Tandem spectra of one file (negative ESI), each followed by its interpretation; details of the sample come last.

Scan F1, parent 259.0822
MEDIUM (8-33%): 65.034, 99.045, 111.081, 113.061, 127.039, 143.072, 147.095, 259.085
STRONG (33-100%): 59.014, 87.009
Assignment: The ion is C11H15O7-. (p = 0.99). Eluted at 6.8 min. Energy setting: 30.
Assigned peaks: 259.085 precursor; 143.072 C7H11O3-; 113.061 C6H9O2-; 111.081 C7H11O-; 99.045 C5H7O2-; 87.009 C3H3O3-; 59.014 C2H3O2-

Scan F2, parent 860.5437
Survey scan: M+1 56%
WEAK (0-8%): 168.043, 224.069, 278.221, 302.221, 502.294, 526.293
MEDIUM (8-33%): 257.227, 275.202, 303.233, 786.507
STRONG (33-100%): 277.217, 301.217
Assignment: Level 3: PC 18:3_20:5 | C46H76NO8P | [M+CH3COO]-. Eluted at 6.8 min. Energy setting: 30.
Assigned peaks: 786.507 C45H73NO8P- (C3H6O2 lost); 303.233 C20H31O2-; 301.217 C20H29O2-; 277.217 C18H29O2-; 275.202 C18H27O2-; 257.227 C19H29-; 168.043 C4H11NO4P-

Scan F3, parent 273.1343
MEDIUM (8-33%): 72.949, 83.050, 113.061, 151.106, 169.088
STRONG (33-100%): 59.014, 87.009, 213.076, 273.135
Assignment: The ion is C13H21O6-. (p = 1.00). Eluted at 6.8 min. Energy setting: 30.
Assigned peaks: 273.135 precursor; 213.076 C10H13O5- (C3H8O lost); 169.088 C9H13O3-; 113.061 C6H9O2-; 87.009 C3H3O3-; 83.050 C5H7O-; 59.014 C2H3O2-

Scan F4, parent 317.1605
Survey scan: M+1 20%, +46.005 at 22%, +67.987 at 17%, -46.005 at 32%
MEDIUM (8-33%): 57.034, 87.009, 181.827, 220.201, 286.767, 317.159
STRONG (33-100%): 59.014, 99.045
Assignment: The ion is C15H25O7-. (p = 0.92). Eluted at 6.8 min. Energy setting: 30.
Assigned peaks: 317.159 precursor; 99.045 C5H7O2-; 87.009 C3H3O3-; 59.014 C2H3O2-; 57.034 C3H5O-

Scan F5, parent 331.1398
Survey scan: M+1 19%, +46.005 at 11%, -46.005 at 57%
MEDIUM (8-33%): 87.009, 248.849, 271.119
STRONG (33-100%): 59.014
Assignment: The ion is C15H23O8-. (p = 0.99). Eluted at 6.8 min. Energy setting: 30.
Assigned peaks: 271.119 C13H19O6- (C2H4O2 lost); 87.009 C3H3O3-; 59.014 C2H3O2-

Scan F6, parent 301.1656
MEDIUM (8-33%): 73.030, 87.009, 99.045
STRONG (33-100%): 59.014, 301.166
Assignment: The ion is C15H25O6-. (p = 0.99). Eluted at 6.8 min. Energy setting: 30.
Assigned peaks: 301.166 precursor; 99.045 C5H7O2-; 87.009 C3H3O3-; 73.030 C3H5O2-; 59.014 C2H3O2-

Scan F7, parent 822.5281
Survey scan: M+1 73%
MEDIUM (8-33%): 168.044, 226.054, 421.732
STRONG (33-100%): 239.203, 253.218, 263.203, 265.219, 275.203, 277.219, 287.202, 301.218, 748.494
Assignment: phosphatidylcholine; PC 35:6; C43H74NO8P; [M+CH3COO]-. Only the total of carbons and double bonds is known. Eluted at 6.8 min. Energy setting: 30.
Assigned peaks: 301.218 C20H29O2-; 287.202 C19H27O2-

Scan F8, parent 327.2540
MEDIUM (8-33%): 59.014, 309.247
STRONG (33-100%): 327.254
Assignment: The ion is C19H35O4-. (p = 0.98). Eluted at 6.8 min. Energy setting: 30.
Assigned peaks: 327.254 precursor; 59.014 C2H3O2-

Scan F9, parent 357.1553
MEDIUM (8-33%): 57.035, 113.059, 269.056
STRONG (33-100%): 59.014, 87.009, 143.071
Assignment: The ion is C17H25O8-. (p = 0.96). Eluted at 6.8 min. Energy setting: 30.
Assigned peaks: 143.071 C7H11O3-; 87.009 C3H3O3-; 59.014 C2H3O2-; 57.035 C3H5O-

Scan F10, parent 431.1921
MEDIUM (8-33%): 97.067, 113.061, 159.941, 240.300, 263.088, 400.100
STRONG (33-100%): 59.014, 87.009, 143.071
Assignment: The ion is C20H31O10-. (p = 0.95). Eluted at 6.8 min. Energy setting: 30.
Assigned peaks: 143.071 C7H11O3-; 113.061 C6H9O2-; 97.067 C6H9O-; 87.009 C3H3O3-; 59.014 C2H3O2-

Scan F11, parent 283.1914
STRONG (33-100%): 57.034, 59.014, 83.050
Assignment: The ion is C16H27O4-. (p = 0.96). Eluted at 6.8 min. Energy setting: 30.
Assigned peaks: 83.050 C5H7O-; 59.014 C2H3O2-; 57.034 C3H5O-

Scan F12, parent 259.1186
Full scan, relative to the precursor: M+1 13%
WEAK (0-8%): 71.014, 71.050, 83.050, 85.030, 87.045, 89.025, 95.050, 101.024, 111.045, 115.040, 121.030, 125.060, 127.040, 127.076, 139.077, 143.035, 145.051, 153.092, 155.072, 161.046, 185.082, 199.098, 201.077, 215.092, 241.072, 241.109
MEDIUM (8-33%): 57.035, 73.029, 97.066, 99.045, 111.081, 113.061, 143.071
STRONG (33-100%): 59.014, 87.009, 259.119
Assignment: The ion is C12H19O6-. (p = 1.00). Eluted at 6.8 min. Energy setting: 30.
Assigned peaks: 259.119 precursor; 241.109 C12H17O5- (H2O lost); 215.092 C10H15O5- (C2H4O lost); 201.077 C9H13O5- (C3H6O lost); 199.098 C10H15O4- (C2H4O2 lost); 153.092 C9H13O2-; 145.051 C6H9O4-; 143.071 C7H11O3-; 127.076 C7H11O2-; 127.040 C6H7O3-; 125.060 C7H9O2-; 113.061 C6H9O2-; 111.081 C7H11O-; 101.024 C4H5O3-; 99.045 C5H7O2-; 97.066 C6H9O-; 95.050 C6H7O-; 87.045 C4H7O2-; 87.009 C3H3O3-; 73.029 C3H5O2-; 59.014 C2H3O2-; 57.035 C3H5O-

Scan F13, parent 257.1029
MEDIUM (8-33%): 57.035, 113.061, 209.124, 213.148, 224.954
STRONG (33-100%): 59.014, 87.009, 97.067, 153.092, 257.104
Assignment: The ion is C12H17O6-. (p = 0.99). Eluted at 6.8 min. Energy setting: 30.
Assigned peaks: 257.104 precursor; 153.092 C9H13O2-; 113.061 C6H9O2-; 97.067 C6H9O-; 87.009 C3H3O3-; 59.014 C2H3O2-; 57.035 C3H5O-

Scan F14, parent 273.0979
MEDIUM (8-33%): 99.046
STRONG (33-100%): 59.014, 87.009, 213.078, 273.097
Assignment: The ion is C12H17O7-. (p = 0.96). Eluted at 6.8 min. Energy setting: 30.
Assigned peaks: 273.097 precursor; 87.009 C3H3O3-; 59.014 C2H3O2-

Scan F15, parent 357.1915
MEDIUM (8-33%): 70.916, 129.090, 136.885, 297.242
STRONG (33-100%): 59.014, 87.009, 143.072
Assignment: The ion is C18H29O7-. (p = 0.98). Eluted at 6.8 min. Energy setting: 30.
Assigned peaks: 143.072 C7H11O3-; 87.009 C3H3O3-; 59.014 C2H3O2-

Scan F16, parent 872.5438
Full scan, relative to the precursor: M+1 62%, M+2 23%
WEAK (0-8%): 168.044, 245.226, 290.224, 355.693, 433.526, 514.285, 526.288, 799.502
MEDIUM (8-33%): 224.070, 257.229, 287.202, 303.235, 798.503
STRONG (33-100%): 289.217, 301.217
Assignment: PC 19:4_20:5, C47H76NO8P, [M+CH3COO]-; phosphatidylcholine by its class-specific fragments. Eluted at 6.8 min. Energy setting: 30.
Assigned peaks: 301.217 C20H29O2-; 289.217 C19H29O2-; 287.202 C19H27O2-; 224.070 C7H15NO5P-; 168.044 C4H11NO4P-

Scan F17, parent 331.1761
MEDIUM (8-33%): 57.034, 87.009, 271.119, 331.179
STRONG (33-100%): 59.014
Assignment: The ion is C16H27O7-. (p = 0.98). Eluted at 6.8 min. Energy setting: 30.
Assigned peaks: 331.179 precursor; 271.119 C13H19O6- (C3H8O lost); 87.009 C3H3O3-; 59.014 C2H3O2-; 57.034 C3H5O-

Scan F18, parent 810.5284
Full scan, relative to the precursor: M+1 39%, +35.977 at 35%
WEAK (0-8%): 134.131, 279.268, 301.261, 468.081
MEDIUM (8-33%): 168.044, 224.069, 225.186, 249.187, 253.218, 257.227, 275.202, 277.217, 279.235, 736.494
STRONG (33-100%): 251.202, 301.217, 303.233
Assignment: PC 34:5, C42H74NO8P, [M+CH3COO]-; phosphatidylcholine by its class-specific fragments. Eluted at 6.8 min. Energy setting: 30.
Assigned peaks: 303.233 C20H31O2-; 301.217 C20H29O2-; 277.217 C18H29O2-; 275.202 C18H27O2-; 257.227 C19H29-; 253.218 C16H29O2-; 251.202 C16H27O2-; 225.186 C14H25O2-; 224.069 C7H15NO5P-; 168.044 C4H11NO4P-

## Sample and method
Sample origin: Caenorhabditis elegans
Mass spectrometer: Thermo Orbitrap ID-X Tribrid
Medium: NGM plates with OP50, 51 mM NaCl
Method: negative mode lipidomics, C18
Material: whole worms (day 1 adults)
Time: day 1 adult
Genotype: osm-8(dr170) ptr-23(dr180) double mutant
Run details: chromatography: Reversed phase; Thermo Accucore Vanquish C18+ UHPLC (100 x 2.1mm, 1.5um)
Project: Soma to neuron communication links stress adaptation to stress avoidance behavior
